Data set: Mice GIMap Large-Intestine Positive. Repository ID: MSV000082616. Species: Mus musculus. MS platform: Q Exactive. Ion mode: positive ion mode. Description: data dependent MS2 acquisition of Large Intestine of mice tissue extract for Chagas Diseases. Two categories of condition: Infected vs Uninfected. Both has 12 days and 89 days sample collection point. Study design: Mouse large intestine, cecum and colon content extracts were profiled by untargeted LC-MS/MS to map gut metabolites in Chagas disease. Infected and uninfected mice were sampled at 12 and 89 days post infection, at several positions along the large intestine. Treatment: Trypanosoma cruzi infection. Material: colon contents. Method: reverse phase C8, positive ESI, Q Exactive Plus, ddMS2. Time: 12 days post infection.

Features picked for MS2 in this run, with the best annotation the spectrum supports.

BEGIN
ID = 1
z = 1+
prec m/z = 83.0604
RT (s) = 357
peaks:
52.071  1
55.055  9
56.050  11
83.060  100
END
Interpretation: Likely formula C4H6N2 ([M+H]+, ion C4H7N2+). Estimated probability 0.96.
Chance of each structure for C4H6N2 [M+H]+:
- Fomepizole, Cc1cn[nH]c1 31%
- 4-methylimidazole, Cc1cnc[nH]1 5%
- 2-Methylimidazole, Cc1ncc[nH]1 4%
- something else 60%

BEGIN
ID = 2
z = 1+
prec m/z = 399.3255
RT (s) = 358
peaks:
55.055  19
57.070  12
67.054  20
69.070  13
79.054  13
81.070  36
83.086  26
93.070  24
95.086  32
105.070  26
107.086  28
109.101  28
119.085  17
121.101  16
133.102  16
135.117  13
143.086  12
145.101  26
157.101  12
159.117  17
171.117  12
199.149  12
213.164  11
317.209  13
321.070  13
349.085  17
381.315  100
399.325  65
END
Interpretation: Main product ions: 381.315 C27H41O+, 145.101 C11H13+, 109.101 C8H13+, 107.086 C8H11+, 95.086 C7H11+, 81.070 C6H9+. Composition C27H43O2+; not identified further. Estimated probability 1.00.

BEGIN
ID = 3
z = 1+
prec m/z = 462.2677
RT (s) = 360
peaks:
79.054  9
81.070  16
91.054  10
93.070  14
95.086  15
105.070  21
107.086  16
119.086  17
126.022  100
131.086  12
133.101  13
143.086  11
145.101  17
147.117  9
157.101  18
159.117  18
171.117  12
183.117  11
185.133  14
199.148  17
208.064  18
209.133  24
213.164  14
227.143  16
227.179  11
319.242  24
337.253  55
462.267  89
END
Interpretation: Peaks explained: 337.253 C24H33O+, 209.133 C16H17+, 126.022 C2H8NO3S+. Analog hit: Taurocholic acid | CC(CCC(=O)NCCS(=O)(=O)O)C1CCC2C3C(O)CC4CC(O)CCC4(C)C3CC(O)C12C | [M+H-2H2O]+ | delta -18.0106 | -H2O. Ion formula C26H40NO4S+.
